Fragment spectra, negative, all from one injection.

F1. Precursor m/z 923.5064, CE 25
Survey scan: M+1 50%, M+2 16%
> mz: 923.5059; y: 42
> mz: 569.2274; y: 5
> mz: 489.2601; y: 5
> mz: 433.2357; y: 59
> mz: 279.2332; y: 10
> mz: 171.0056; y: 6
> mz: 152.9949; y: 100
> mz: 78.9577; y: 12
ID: *OCC(O)COP(=O)(O)OCC(O)COP(=O)(O)OCC(O)CO* with * = 2 chains, 36:4 in total, C45H82O15P2, [M-H]- (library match). Eluted at 5.0 min.

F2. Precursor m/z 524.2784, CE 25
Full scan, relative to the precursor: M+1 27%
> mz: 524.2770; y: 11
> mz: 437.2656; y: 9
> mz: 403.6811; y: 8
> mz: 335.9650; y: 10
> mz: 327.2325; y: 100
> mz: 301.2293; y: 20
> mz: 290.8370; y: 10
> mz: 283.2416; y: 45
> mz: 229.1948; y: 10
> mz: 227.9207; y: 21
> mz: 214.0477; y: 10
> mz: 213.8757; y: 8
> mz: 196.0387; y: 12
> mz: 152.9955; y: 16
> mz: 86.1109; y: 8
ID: lysophosphatidylethanolamine; LPE 22:6; C27H44NO7P; [M-H]-. The chain is known only by its carbons and double bonds. Eluted at 5.0 min.

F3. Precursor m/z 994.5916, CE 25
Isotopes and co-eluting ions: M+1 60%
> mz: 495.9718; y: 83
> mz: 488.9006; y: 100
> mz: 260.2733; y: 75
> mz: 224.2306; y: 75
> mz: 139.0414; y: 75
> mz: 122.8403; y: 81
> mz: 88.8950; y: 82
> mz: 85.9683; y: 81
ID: Unknown. Eluted at 5.0 min.

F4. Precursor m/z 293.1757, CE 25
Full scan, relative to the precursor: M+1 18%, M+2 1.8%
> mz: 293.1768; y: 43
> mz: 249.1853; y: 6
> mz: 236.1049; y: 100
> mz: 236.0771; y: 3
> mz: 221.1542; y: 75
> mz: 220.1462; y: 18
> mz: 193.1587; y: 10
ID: Ion formula C17H25O4-; adduct and structure open. (p = 1.00). Eluted at 5.0 min.

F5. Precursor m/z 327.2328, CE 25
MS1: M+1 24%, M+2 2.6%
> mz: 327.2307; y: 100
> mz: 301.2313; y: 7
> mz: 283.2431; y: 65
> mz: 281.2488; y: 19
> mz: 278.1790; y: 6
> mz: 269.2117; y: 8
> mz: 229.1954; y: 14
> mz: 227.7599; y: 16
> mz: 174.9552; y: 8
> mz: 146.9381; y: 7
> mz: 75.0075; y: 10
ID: Fragment formulas: 283.2431 C21H31-, 229.1954 C17H25-. Ion formula C22H31O2-; adduct and structure open. May be an in-source fragment. (p = 0.99). Eluted at 5.1 min.

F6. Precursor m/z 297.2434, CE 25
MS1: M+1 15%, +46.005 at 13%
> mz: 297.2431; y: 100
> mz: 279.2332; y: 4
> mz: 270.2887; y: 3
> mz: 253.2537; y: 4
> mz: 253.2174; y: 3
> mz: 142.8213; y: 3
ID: Peaks explained: 279.2332 C18H31O2-, 253.2537 C17H33O-. Ion formula C18H33O3-; adduct and structure open. (p = 1.00). Eluted at 5.1 min.

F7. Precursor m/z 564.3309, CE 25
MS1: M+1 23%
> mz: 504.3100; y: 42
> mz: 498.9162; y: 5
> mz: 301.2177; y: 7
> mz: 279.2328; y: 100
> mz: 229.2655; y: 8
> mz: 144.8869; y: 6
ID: Level 3: LPC 18:2 | C26H50NO7P | [M+HCOO]-. Double-bond position and branching are not determined. Eluted at 5.1 min.

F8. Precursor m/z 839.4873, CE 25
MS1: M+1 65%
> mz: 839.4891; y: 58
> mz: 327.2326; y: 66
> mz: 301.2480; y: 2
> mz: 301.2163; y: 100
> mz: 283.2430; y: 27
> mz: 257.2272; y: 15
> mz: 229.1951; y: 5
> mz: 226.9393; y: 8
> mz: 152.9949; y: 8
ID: Fragments are those of a phosphatidylglycerol (or its isomer BMP). Mass fits PG 20:5_22:6, C48H73O10P, as [M-H]-. Chain lengths come from the fragments; sn-positions and double-bond positions are open. Eluted at 5.1 min.

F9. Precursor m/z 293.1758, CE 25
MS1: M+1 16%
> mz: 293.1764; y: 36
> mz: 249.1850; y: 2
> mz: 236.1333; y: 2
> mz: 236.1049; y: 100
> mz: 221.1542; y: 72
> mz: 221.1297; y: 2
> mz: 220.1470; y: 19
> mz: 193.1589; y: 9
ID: Peaks explained: 221.1542 C14H21O2-, 193.1589 C13H21O-. Ion formula C17H25O4-; adduct and structure open. (p = 1.00). Eluted at 5.2 min.

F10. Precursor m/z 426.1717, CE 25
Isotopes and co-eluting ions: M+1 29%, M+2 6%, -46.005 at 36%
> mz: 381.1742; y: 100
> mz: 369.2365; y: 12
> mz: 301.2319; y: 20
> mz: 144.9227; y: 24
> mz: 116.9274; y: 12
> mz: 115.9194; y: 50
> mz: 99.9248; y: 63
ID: Unknown. Eluted at 5.2 min.

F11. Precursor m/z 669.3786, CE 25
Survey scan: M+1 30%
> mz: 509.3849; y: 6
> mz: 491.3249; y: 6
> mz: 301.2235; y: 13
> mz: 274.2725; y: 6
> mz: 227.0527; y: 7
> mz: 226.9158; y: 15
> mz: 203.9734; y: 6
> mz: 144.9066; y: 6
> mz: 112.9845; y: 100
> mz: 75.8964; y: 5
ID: No confident match or formula. Eluted at 5.2 min.

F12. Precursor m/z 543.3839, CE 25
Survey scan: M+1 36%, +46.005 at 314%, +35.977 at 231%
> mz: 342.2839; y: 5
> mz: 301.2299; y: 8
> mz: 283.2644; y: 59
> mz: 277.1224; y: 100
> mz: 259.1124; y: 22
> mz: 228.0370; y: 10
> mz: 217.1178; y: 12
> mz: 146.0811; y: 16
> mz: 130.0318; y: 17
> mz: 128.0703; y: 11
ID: Ion formula C29H55N2O5S-; adduct and structure open. (p = 0.95). Eluted at 5.2 min.

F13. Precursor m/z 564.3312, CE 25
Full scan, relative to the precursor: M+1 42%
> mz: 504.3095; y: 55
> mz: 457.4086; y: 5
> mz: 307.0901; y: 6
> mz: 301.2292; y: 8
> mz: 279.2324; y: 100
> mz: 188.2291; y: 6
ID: Fragment formulas: 504.3095 C25H47NO7P-, 279.2324 C18H31O2-. lysophosphatidylcholine; LPC 18:2; C26H50NO7P; [M+HCOO]-. The chain is known only by its carbons and double bonds. Eluted at 5.2 min.

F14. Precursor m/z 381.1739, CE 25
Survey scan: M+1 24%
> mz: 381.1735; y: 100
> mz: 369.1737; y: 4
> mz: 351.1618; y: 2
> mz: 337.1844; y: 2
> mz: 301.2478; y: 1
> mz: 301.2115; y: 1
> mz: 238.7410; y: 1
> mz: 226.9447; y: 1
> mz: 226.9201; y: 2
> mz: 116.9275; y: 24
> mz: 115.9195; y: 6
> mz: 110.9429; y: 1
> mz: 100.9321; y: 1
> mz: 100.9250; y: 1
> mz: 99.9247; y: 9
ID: Unknown. Eluted at 5.2 min.

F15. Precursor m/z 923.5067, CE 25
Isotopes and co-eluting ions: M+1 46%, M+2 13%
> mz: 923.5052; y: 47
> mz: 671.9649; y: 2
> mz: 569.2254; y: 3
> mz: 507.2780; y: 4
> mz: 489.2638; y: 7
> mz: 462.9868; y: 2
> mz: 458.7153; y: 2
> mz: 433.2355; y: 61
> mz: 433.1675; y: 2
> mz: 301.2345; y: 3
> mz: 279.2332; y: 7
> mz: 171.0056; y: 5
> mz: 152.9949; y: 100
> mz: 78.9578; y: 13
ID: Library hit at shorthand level: *OCC(O)COP(=O)(O)OCC(O)COP(=O)(O)OCC(O)CO* with * = 2 chains, 36:4 in total | C45H82O15P2 | [M-H]-. Sum composition; the individual chains are not resolved. Eluted at 5.2 min.

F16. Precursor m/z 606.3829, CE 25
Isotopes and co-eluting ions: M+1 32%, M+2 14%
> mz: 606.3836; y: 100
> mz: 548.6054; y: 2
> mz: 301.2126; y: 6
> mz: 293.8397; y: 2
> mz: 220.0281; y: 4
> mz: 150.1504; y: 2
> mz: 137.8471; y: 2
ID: No annotation. Eluted at 5.3 min.

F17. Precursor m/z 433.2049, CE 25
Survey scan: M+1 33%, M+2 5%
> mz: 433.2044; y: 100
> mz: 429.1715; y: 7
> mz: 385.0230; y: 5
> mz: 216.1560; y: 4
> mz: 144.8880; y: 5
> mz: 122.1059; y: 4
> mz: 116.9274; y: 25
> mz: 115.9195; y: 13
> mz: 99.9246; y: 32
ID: Unknown. Eluted at 5.3 min.

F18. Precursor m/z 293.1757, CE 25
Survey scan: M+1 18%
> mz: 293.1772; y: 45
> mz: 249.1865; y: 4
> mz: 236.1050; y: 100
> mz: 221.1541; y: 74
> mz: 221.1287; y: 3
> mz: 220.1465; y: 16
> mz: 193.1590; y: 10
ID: Ion formula C17H25O4-; adduct and structure open. (p = 1.00). Eluted at 5.3 min.

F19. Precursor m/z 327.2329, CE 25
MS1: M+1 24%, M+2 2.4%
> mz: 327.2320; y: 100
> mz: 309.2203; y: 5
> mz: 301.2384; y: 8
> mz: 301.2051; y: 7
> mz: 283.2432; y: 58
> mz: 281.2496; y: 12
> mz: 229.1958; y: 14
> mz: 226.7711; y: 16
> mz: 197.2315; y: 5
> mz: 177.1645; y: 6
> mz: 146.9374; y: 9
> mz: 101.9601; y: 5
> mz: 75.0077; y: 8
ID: Fragments: 283.2432 C21H31-, 229.1958 C17H25-, 177.1645 C13H21-. Ion formula C22H31O2-; adduct and structure open. Likely class: Fatty Acyls. May be an in-source fragment. (p = 0.99). Eluted at 5.3 min.

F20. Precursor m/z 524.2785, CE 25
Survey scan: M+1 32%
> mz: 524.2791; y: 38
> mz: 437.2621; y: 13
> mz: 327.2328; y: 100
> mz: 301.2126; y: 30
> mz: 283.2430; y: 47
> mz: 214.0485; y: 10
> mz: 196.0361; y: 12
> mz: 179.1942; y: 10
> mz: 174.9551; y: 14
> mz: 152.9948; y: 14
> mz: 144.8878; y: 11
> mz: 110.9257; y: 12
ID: Level 3: LPE 22:6 | C27H44NO7P | [M-H]-. Eluted at 5.3 min.

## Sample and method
Acquired on: Thermo Q Exactive Plus Orbitrap
Study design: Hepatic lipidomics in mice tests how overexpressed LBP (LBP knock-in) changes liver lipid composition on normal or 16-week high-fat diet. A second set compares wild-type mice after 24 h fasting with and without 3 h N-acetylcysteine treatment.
Method: negative mode, reversed phase C18
Run type: pooled QC
Run details: material: Liver; chromatography: Reversed phase; ACQUITY UPLC CSH C18 (100 x 2.1mm,1.7um)
Dataset: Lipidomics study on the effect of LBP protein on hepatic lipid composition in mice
